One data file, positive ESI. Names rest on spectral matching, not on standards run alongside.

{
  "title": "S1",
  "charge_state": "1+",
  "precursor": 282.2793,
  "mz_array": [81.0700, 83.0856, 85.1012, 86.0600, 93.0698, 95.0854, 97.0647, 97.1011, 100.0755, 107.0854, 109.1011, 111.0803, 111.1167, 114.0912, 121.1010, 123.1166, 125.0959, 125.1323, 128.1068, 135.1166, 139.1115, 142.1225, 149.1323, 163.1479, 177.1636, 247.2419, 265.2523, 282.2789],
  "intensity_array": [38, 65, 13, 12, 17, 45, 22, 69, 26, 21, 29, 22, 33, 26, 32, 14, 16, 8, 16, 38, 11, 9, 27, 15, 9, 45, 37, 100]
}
Composition C18H36NO+; not identified further. Class: Fatty Acyls. May be an in-source fragment. (p = 1.00). It comes off at 673 s.
Peak formulas, by exact mass: 81.0700 = C6H9+ | 83.0856 = C6H11+ | 85.1012 = C6H13+ | 86.0600 = C4H8NO+ | 93.0698 = C7H9+ | 95.0854 = C7H11+ | 97.0647 = C6H9O+ | 97.1011 = C7H13+ | 100.0755 = C5H10NO+ | 107.0854 = C8H11+ | 109.1011 = C8H13+ | 111.0803 = C7H11O+ | 111.1167 = C8H15+ | 114.0912 = C6H12NO+ | 121.1010 = C9H13+ | 123.1166 = C9H15+ | 125.0959 = C8H13O+ | 125.1323 = C9H17+ | 128.1068 = C7H14NO+ | 135.1166 = C10H15+ | 139.1115 = C9H15O+ | 142.1225 = C8H16NO+ | 149.1323 = C11H17+ | 247.2419 = C18H31+ (H2O + NH3 lost) | 265.2523 = C18H33O+ (NH3 lost) | 282.2789 = C18H36NO+ (precursor)

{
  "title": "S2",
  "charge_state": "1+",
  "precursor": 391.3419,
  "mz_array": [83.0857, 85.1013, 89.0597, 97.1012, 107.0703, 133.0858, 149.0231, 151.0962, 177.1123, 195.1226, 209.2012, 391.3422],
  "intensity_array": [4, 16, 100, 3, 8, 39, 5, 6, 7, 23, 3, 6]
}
Composition C22H47O5+; not identified further. Class: Organooxygen compounds. (p = 1.00). It comes off at 682 s.
Peak formulas, by exact mass: 83.0857 = C6H11+ | 85.1013 = C6H13+ | 107.0703 = C4H11O3+ | 151.0962 = C6H15O4+ | 195.1226 = C8H19O5+ | 391.3422 = C22H47O5+ (precursor)

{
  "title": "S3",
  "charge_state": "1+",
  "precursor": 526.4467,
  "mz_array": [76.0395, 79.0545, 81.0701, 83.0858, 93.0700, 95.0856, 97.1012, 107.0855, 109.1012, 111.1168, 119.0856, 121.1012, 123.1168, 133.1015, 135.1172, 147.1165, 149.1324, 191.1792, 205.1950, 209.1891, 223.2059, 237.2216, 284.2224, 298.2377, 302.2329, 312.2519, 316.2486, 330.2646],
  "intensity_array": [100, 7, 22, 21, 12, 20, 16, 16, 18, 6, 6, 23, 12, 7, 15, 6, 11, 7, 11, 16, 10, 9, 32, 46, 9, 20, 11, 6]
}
C31H60NO5+; most likely C31H59NO5 as [M+H]+. No structure assigned. (p = 0.99). It comes off at 679 s.
Peak formulas, by exact mass: 76.0395 = C2H6NO2+ | 79.0545 = C6H7+ | 81.0701 = C6H9+ | 83.0858 = C6H11+ | 93.0700 = C7H9+ | 95.0856 = C7H11+ | 97.1012 = C7H13+ | 107.0855 = C8H11+ | 109.1012 = C8H13+ | 111.1168 = C8H15+ | 119.0856 = C9H11+ | 121.1012 = C9H13+ | 123.1168 = C9H15+ | 133.1015 = C10H13+ | 135.1172 = C10H15+ | 147.1165 = C11H15+ | 149.1324 = C11H17+ | 191.1792 = C14H23+ | 205.1950 = C15H25+ | 209.1891 = C14H25O+ | 223.2059 = C15H27O+ | 237.2216 = C16H29O+ | 284.2224 = C16H30NO3+ | 298.2377 = C17H32NO3+ | 302.2329 = C16H32NO4+ | 316.2486 = C17H34NO4+ | 330.2646 = C18H36NO4+

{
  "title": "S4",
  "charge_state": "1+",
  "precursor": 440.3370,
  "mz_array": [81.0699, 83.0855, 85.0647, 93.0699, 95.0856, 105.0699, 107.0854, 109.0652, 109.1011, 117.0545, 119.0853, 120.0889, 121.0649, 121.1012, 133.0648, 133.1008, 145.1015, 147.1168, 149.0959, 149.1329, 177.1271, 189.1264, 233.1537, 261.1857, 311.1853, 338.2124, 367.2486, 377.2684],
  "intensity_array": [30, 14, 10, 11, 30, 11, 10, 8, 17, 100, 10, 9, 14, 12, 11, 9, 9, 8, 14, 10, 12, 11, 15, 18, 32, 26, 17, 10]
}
C25H46NO5+; most likely C25H42O5 as [M+NH4]+. No structure assigned. (p = 0.91). It comes off at 676 s.
Peak formulas, by exact mass: 81.0699 = C6H9+ | 83.0855 = C6H11+ | 85.0647 = C5H9O+ | 93.0699 = C7H9+ | 95.0856 = C7H11+ | 105.0699 = C8H9+ | 107.0854 = C8H11+ | 109.0652 = C7H9O+ | 109.1011 = C8H13+ | 117.0545 = C5H9O3+ | 119.0853 = C9H11+ | 121.0649 = C8H9O+ | 121.1012 = C9H13+ | 133.0648 = C9H9O+ | 133.1008 = C10H13+ | 145.1015 = C11H13+ | 147.1168 = C11H15+ | 149.0959 = C10H13O+ | 149.1329 = C11H17+ | 177.1271 = C12H17O+ | 189.1264 = C13H17O+ | 233.1537 = C15H21O2+ | 311.1853 = C17H27O5+ | 367.2486 = C21H35O5+ (C4H11N lost) | 377.2684 = C23H37O4+ (C2H9NO lost)

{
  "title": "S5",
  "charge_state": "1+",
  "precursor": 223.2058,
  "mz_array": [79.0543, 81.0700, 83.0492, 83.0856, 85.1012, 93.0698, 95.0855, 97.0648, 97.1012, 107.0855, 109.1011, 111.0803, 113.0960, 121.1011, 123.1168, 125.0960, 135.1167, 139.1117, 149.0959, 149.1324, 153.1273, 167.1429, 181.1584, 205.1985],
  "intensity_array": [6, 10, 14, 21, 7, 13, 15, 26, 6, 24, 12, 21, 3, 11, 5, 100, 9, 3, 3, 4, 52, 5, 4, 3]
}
Unassigned. It comes off at 652 s.

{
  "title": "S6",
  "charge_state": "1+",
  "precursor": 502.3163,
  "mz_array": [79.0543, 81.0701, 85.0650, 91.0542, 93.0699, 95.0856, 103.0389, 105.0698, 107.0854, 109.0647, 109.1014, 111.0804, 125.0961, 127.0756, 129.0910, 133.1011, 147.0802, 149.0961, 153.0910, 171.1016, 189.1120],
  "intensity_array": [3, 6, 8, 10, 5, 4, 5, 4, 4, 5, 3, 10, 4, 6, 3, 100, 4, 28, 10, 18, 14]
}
C29H40O6, [M+NH4]+: CCCc1ccc(C2OC(C(O)CO)C3OC(c4ccc(CCC)cc4)OC(CCC)C3O2)cc1 or an isomer (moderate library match). (Benzenoids / Benzene and substituted derivatives). It comes off at 652 s.
Peak formulas, by exact mass: 79.0543 = C6H7+ | 85.0650 = C5H9O+ | 91.0542 = C7H7+ | 105.0698 = C8H9+ | 109.0647 = C7H9O+ | 133.1011 = C10H13+ | 147.0802 = C10H11O+ | 149.0961 = C10H13O+ | 153.0910 = C9H13O2+ | 171.1016 = C9H15O3+ | 189.1120 = C9H17O4+

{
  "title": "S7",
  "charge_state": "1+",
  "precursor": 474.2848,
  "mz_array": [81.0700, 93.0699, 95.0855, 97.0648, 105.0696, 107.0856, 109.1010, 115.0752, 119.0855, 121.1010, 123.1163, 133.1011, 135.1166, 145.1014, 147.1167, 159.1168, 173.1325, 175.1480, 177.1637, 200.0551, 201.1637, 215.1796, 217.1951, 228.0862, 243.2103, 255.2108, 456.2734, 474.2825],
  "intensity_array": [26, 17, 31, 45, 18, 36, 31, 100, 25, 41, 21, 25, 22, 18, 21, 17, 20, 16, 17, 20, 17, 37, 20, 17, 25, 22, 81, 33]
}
Composition C27H40NO6+; not identified further. (p = 1.00). It comes off at 658 s.
Peak formulas, by exact mass: 81.0700 = C6H9+ | 93.0699 = C7H9+ | 95.0855 = C7H11+ | 97.0648 = C6H9O+ | 105.0696 = C8H9+ | 107.0856 = C8H11+ | 109.1010 = C8H13+ | 115.0752 = C6H11O2+ | 119.0855 = C9H11+ | 121.1010 = C9H13+ | 123.1163 = C9H15+ | 133.1011 = C10H13+ | 135.1166 = C10H15+ | 145.1014 = C11H13+ | 147.1167 = C11H15+ | 159.1168 = C12H15+ | 173.1325 = C13H17+ | 175.1480 = C13H19+ | 177.1637 = C13H21+ | 200.0551 = C8H10NO5+ | 201.1637 = C15H21+ | 215.1796 = C16H23+ | 217.1951 = C16H25+ | 228.0862 = C10H14NO5+ | 243.2103 = C18H27+ | 255.2108 = C19H27+ | 456.2734 = C27H38NO5+ (H2O lost) | 474.2825 = C27H40NO6+ (precursor)

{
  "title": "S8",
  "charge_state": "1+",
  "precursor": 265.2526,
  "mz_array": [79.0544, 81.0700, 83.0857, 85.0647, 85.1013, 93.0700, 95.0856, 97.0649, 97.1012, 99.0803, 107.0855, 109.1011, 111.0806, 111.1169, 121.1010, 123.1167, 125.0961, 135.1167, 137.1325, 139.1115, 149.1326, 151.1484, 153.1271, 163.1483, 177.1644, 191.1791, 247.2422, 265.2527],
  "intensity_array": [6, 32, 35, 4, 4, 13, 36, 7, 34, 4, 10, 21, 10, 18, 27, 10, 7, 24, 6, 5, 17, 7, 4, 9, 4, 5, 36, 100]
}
Composition C18H33O+; not identified further. Class: Fatty Acyls. (p = 1.00). It comes off at 675 s.
Peak formulas, by exact mass: 79.0544 = C6H7+ | 81.0700 = C6H9+ | 83.0857 = C6H11+ | 85.0647 = C5H9O+ | 85.1013 = C6H13+ | 93.0700 = C7H9+ | 95.0856 = C7H11+ | 97.0649 = C6H9O+ | 97.1012 = C7H13+ | 99.0803 = C6H11O+ | 107.0855 = C8H11+ | 109.1011 = C8H13+ | 111.0806 = C7H11O+ | 111.1169 = C8H15+ | 121.1010 = C9H13+ | 123.1167 = C9H15+ | 125.0961 = C8H13O+ | 135.1167 = C10H15+ | 137.1325 = C10H17+ | 139.1115 = C9H15O+ | 149.1326 = C11H17+ | 151.1484 = C11H19+ | 153.1271 = C10H17O+ | 163.1483 = C12H19+ | 177.1644 = C13H21+ (C5H12O lost) | 191.1791 = C14H23+ (C4H10O lost) | 247.2422 = C18H31+ (H2O lost) | 265.2527 = C18H33O+ (precursor)

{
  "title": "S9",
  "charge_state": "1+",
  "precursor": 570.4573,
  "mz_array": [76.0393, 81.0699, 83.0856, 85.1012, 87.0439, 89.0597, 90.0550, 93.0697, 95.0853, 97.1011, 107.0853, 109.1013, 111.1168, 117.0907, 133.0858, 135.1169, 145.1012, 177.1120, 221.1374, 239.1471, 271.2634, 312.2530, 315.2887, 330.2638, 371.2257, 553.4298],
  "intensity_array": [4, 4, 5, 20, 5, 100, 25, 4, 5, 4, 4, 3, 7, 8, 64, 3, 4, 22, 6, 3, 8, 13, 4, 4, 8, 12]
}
Composition C29H64NO9+; not identified further. Class: Organooxygen compounds. (p = 0.98). It comes off at 666 s.
Peak formulas, by exact mass: 81.0699 = C6H9+ | 83.0856 = C6H11+ | 85.1012 = C6H13+ | 87.0439 = C4H7O2+ | 89.0597 = C4H9O2+ | 93.0697 = C7H9+ | 95.0853 = C7H11+ | 97.1011 = C7H13+ | 107.0853 = C8H11+ | 111.1168 = C8H15+ | 117.0907 = C6H13O2+ | 133.0858 = C6H13O3+ | 177.1120 = C8H17O4+ | 221.1374 = C10H21O5+ | 271.2634 = C17H35O2+ | 312.2530 = C18H34NO3+ | 553.4298 = C29H61O9+ (NH3 lost)

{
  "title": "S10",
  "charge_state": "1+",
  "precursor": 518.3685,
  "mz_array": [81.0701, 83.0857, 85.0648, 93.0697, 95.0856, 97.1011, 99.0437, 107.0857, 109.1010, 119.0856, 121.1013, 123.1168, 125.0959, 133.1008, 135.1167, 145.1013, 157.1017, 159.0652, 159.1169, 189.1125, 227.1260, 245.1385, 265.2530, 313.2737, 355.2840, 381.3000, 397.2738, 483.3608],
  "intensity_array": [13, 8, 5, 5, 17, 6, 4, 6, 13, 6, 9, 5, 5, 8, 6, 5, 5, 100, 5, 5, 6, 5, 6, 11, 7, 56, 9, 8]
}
C27H52NO8+; most likely C27H48O8 as [M+NH4]+. No structure assigned. (p = 0.93). It comes off at 683 s.
Ranked candidates for C27H48O8 [M+NH4]+: 0.45 2,3-diacetyloxypropyl 12-acetyloxyoctadecanoate, CCCCCCC(CCCCCCCCCCC(=O)OCC(COC(C)=O)OC(C)=O)OC(C)=O | 0.07 1,3-diacetyloxypropan-2-yl 12-acetyloxyoctadecanoate, CCCCCCC(CCCCCCCCCCC(=O)OC(COC(C)=O)COC(C)=O)OC(C)=O | 0.06 CCCCCCCC(CCCCCCCCCC(=O)OCC(COC(C)=O)OC(C)=O)OC(C)=O | 0.04 2,3-diacetyloxypropyl 9-acetyloxyoctadecanoate, CCCCCCCCCC(CCCCCCCC(=O)OCC(COC(C)=O)OC(C)=O)OC(C)=O | 0.03 1,3-diacetyloxypropan-2-yl 10-acetyloxyoctadecanoate, CCCCCCCCC(CCCCCCCCC(=O)OC(COC(C)=O)COC(C)=O)OC(C)=O | 0.35 other
Peak formulas, by exact mass: 81.0701 = C6H9+ | 83.0857 = C6H11+ | 85.0648 = C5H9O+ | 93.0697 = C7H9+ | 95.0856 = C7H11+ | 97.1011 = C7H13+ | 99.0437 = C5H7O2+ | 107.0857 = C8H11+ | 109.1010 = C8H13+ | 119.0856 = C9H11+ | 121.1013 = C9H13+ | 123.1168 = C9H15+ | 125.0959 = C8H13O+ | 133.1008 = C10H13+ | 135.1167 = C10H15+ | 145.1013 = C11H13+ | 157.1017 = C12H13+ | 159.0652 = C7H11O4+ | 159.1169 = C12H15+ | 189.1125 = C9H17O4+ | 245.1385 = C12H21O5+ | 265.2530 = C18H33O+ | 313.2737 = C19H37O3+ | 355.2840 = C21H39O4+ | 381.3000 = C23H41O4+

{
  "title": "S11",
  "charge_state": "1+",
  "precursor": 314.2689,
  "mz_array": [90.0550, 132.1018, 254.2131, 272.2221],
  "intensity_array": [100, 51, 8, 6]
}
C18H36NO3+; most likely C18H35NO3 as [M+H]+. No structure assigned. Class: Carboxylic acids and derivatives. (p = 0.96). It comes off at 660 s.
Peak formulas, by exact mass: 90.0550 = C3H8NO2+ | 132.1018 = C6H14NO2+ | 272.2221 = C15H30NO3+ (C3H6 lost)

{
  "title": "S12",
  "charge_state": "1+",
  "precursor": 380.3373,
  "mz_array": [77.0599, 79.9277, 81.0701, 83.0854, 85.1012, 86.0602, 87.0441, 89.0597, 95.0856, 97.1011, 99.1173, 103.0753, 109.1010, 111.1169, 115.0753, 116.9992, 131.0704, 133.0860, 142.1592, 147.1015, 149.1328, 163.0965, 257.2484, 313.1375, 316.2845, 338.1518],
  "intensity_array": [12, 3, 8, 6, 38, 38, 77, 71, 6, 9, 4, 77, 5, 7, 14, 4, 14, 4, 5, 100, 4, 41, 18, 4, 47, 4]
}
Composition C20H46NO5+; not identified further. Class: Organooxygen compounds. (p = 0.98). It comes off at 681 s.
Peak formulas, by exact mass: 77.0599 = C3H9O2+ | 81.0701 = C6H9+ | 83.0854 = C6H11+ | 85.1012 = C6H13+ | 87.0441 = C4H7O2+ | 95.0856 = C7H11+ | 97.1011 = C7H13+ | 103.0753 = C5H11O2+ | 109.1010 = C8H13+ | 111.1169 = C8H15+ | 115.0753 = C6H11O2+ | 131.0704 = C6H11O3+ | 147.1015 = C7H15O3+ | 163.0965 = C7H15O4+ | 316.2845 = C18H38NO3+ (C2H8O2 lost)

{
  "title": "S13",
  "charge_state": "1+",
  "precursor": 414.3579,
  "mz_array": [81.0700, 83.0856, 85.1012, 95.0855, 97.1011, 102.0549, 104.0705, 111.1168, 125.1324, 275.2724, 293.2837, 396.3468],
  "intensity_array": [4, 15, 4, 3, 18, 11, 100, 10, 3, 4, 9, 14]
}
Composition C24H48NO4+; not identified further. Class: Carboxylic acids and derivatives. (p = 1.00). It comes off at 671 s.
Peak formulas, by exact mass: 83.0856 = C6H11+ | 97.1011 = C7H13+ | 102.0549 = C4H8NO2+ | 104.0705 = C4H10NO2+ | 111.1168 = C8H15+ | 293.2837 = C20H37O+ | 396.3468 = C24H46NO3+ (H2O lost)

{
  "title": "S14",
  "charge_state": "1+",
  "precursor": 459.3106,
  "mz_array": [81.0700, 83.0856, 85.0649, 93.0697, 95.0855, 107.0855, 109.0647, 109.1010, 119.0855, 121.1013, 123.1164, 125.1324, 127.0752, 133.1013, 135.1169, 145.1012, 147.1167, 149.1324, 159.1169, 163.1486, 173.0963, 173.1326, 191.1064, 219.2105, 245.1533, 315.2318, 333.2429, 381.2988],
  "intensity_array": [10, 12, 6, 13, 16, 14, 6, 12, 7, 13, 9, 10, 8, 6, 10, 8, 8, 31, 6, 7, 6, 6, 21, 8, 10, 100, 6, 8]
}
Composition C28H43O5+; not identified further. Class: Prenol lipids. (p = 0.98). It comes off at 667 s.
Peak formulas, by exact mass: 81.0700 = C6H9+ | 83.0856 = C6H11+ | 85.0649 = C5H9O+ | 93.0697 = C7H9+ | 95.0855 = C7H11+ | 107.0855 = C8H11+ | 109.0647 = C7H9O+ | 109.1010 = C8H13+ | 119.0855 = C9H11+ | 121.1013 = C9H13+ | 123.1164 = C9H15+ | 125.1324 = C9H17+ | 127.0752 = C7H11O2+ | 133.1013 = C10H13+ | 135.1169 = C10H15+ | 145.1012 = C11H13+ | 147.1167 = C11H15+ | 149.1324 = C11H17+ | 159.1169 = C12H15+ | 163.1486 = C12H19+ | 173.0963 = C12H13O+ | 173.1326 = C13H17+ | 191.1064 = C12H15O2+ | 219.2105 = C16H27+ | 245.1533 = C16H21O2+ | 315.2318 = C21H31O2+ | 333.2429 = C21H33O3+

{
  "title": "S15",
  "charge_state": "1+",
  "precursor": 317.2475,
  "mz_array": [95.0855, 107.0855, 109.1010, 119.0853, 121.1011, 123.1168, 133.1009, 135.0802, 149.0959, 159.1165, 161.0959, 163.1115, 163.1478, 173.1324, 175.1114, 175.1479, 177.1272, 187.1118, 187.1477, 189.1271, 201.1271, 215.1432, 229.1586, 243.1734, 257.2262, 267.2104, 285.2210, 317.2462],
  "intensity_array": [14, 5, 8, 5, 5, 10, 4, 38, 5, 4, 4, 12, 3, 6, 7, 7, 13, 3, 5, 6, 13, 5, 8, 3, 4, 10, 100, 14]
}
Composition C21H33O2+; not identified further. (p = 1.00). It comes off at 660 s.
Peak formulas, by exact mass: 95.0855 = C7H11+ | 107.0855 = C8H11+ | 109.1010 = C8H13+ | 119.0853 = C9H11+ | 121.1011 = C9H13+ | 123.1168 = C9H15+ | 135.0802 = C9H11O+ | 149.0959 = C10H13O+ | 161.0959 = C11H13O+ | 163.1115 = C11H15O+ | 173.1324 = C13H17+ | 175.1114 = C12H15O+ | 175.1479 = C13H19+ | 177.1272 = C12H17O+ | 187.1477 = C14H19+ | 189.1271 = C13H17O+ | 201.1271 = C14H17O+ | 215.1432 = C15H19O+ | 229.1586 = C16H21O+ (C5H12O lost) | 257.2262 = C19H29+ (C2H4O2 lost) | 267.2104 = C20H27+ (CH6O2 lost) | 285.2210 = C20H29O+ (CH4O lost) | 317.2462 = C21H33O2+ (precursor)

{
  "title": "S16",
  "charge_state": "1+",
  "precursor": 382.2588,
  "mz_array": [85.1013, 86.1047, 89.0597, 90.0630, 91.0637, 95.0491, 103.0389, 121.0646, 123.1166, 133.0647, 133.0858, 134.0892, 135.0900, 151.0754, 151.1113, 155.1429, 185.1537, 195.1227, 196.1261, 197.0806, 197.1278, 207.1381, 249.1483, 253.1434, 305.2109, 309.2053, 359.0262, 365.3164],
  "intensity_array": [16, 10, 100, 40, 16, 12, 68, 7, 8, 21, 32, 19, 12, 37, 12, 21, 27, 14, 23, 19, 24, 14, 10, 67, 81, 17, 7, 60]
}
Composition C21H36NO5+; not identified further. (p = 0.93). It comes off at 655 s.
Peak formulas, by exact mass: 85.1013 = C6H13+ | 95.0491 = C6H7O+ | 103.0389 = C4H7O3+ | 121.0646 = C8H9O+ | 123.1166 = C9H15+ | 133.0647 = C9H9O+ | 151.0754 = C9H11O2+ | 151.1113 = C10H15O+ | 155.1429 = C10H19O+ | 185.1537 = C11H21O2+ | 195.1227 = C8H19O5+ | 197.0806 = C10H13O4+ | 207.1381 = C13H19O2+ | 249.1483 = C15H21O3+ | 253.1434 = C14H21O4+ | 305.2109 = C19H29O3+ (C2H7NO2 lost) | 309.2053 = C18H29O4+ (C3H7NO lost)

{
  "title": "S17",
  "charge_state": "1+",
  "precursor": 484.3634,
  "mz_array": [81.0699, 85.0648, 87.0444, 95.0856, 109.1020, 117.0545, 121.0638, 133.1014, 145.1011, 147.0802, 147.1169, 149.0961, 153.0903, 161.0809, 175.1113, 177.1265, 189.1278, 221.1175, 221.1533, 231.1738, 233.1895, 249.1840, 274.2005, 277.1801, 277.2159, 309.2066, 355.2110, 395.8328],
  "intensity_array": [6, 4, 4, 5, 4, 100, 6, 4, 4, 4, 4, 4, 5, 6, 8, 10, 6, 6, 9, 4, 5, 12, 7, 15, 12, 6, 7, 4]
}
Composition C27H50NO6+; not identified further. (p = 0.93). It comes off at 674 s.
Peak formulas, by exact mass: 81.0699 = C6H9+ | 85.0648 = C5H9O+ | 87.0444 = C4H7O2+ | 95.0856 = C7H11+ | 117.0545 = C5H9O3+ | 121.0638 = C8H9O+ | 133.1014 = C10H13+ | 145.1011 = C11H13+ | 147.0802 = C10H11O+ | 149.0961 = C10H13O+ | 153.0903 = C9H13O2+ | 161.0809 = C7H13O4+ | 175.1113 = C12H15O+ | 177.1265 = C12H17O+ | 189.1278 = C13H17O+ | 221.1175 = C13H17O3+ | 221.1533 = C14H21O2+ | 231.1738 = C16H23O+ | 233.1895 = C16H25O+ | 249.1840 = C16H25O2+ | 274.2005 = C14H28NO4+ | 277.2159 = C18H29O2+ | 309.2066 = C18H29O4+ | 355.2110 = C19H31O6+

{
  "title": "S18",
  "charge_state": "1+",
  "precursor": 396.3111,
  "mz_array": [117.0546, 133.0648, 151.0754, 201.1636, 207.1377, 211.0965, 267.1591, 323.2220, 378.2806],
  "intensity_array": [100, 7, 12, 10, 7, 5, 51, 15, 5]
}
Composition C23H42NO4+; not identified further. Class: Benzene and substituted derivatives. (p = 0.98). It comes off at 676 s.
Peak formulas, by exact mass: 117.0546 = C5H9O3+ | 133.0648 = C9H9O+ | 151.0754 = C9H11O2+ | 201.1636 = C15H21+ | 207.1377 = C13H19O2+ | 211.0965 = C11H15O4+ | 267.1591 = C15H23O4+ | 323.2220 = C19H31O4+ (C4H11N lost)

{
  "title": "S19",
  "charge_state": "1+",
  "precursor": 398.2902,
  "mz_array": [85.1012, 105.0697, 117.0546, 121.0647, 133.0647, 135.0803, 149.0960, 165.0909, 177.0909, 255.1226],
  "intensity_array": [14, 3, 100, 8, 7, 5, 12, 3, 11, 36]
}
Composition C22H40NO5+; not identified further. Class: Phenol ethers. (p = 1.00). It comes off at 663 s.
Peak formulas, by exact mass: 85.1012 = C6H13+ | 117.0546 = C5H9O3+ | 121.0647 = C8H9O+ | 133.0647 = C9H9O+ | 135.0803 = C9H11O+ | 149.0960 = C10H13O+ | 177.0909 = C11H13O2+ | 255.1226 = C13H19O5+

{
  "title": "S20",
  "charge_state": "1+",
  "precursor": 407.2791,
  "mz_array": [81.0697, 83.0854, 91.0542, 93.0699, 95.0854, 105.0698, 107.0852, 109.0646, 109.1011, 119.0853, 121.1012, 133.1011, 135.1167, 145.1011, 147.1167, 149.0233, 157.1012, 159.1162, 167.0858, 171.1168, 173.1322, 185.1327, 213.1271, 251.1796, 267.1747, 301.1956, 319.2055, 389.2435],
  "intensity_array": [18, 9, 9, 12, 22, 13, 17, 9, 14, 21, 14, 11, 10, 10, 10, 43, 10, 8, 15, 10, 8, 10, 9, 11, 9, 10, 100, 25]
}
C24H39O5+; most likely C24H38O5 as [M+H]+. No structure assigned. (p = 0.97). It comes off at 659 s.
Peak formulas, by exact mass: 81.0697 = C6H9+ | 83.0854 = C6H11+ | 91.0542 = C7H7+ | 93.0699 = C7H9+ | 95.0854 = C7H11+ | 105.0698 = C8H9+ | 107.0852 = C8H11+ | 109.0646 = C7H9O+ | 109.1011 = C8H13+ | 119.0853 = C9H11+ | 121.1012 = C9H13+ | 133.1011 = C10H13+ | 135.1167 = C10H15+ | 145.1011 = C11H13+ | 147.1167 = C11H15+ | 149.0233 = C8H5O3+ | 157.1012 = C12H13+ | 159.1162 = C12H15+ | 167.0858 = C13H11+ | 171.1168 = C13H15+ | 173.1322 = C13H17+ | 185.1327 = C14H17+ | 213.1271 = C15H17O+ | 319.2055 = C23H27O+ (CH12O4 lost)

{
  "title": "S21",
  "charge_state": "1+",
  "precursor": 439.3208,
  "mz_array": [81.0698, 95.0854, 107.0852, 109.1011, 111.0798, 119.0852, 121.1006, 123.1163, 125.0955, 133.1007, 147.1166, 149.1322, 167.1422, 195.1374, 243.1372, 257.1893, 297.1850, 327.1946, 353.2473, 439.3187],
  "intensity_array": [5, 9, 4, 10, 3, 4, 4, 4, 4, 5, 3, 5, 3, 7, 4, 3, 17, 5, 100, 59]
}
Composition C29H43O3+; not identified further. (p = 0.97). It comes off at 671 s.
Peak formulas, by exact mass: 81.0698 = C6H9+ | 95.0854 = C7H11+ | 109.1011 = C8H13+ | 119.0852 = C9H11+ | 123.1163 = C9H15+ | 133.1007 = C10H13+ | 149.1322 = C11H17+ | 195.1374 = C12H19O2+ | 243.1372 = C16H19O2+ | 297.1850 = C20H25O2+ | 327.1946 = C21H27O3+ | 353.2473 = C24H33O2+ (C5H10O lost) | 439.3187 = C29H43O3+ (precursor)

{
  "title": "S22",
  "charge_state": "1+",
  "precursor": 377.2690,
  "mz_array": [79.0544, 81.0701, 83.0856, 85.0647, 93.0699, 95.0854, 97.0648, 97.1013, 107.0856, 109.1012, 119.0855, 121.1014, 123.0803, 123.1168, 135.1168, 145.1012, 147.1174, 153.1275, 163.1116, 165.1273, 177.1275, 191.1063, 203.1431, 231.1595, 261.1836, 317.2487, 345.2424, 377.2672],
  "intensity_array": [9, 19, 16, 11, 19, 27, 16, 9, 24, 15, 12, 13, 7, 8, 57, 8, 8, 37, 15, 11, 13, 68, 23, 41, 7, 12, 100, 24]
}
Composition C23H37O4+; not identified further. (p = 0.98). It comes off at 678 s.
Peak formulas, by exact mass: 79.0544 = C6H7+ | 81.0701 = C6H9+ | 83.0856 = C6H11+ | 85.0647 = C5H9O+ | 93.0699 = C7H9+ | 95.0854 = C7H11+ | 97.0648 = C6H9O+ | 97.1013 = C7H13+ | 107.0856 = C8H11+ | 109.1012 = C8H13+ | 119.0855 = C9H11+ | 121.1014 = C9H13+ | 123.0803 = C8H11O+ | 123.1168 = C9H15+ | 135.1168 = C10H15+ | 145.1012 = C11H13+ | 147.1174 = C11H15+ | 153.1275 = C10H17O+ | 163.1116 = C11H15O+ | 165.1273 = C11H17O+ | 177.1275 = C12H17O+ | 191.1063 = C12H15O2+ | 203.1431 = C14H19O+ | 231.1595 = C12H23O4+ | 345.2424 = C22H33O3+ (CH4O lost) | 377.2672 = C23H37O4+ (precursor)

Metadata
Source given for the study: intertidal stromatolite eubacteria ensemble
Mass spectrometer: Q Exactive
Study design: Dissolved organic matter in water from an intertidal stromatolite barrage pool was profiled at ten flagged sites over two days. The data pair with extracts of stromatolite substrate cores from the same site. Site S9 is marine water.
Site: S1
Method: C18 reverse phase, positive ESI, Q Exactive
Setting: stromatolite barrage pool
Material: pool water (dissolved organic matter)
Extract: methanol (100%)
Project: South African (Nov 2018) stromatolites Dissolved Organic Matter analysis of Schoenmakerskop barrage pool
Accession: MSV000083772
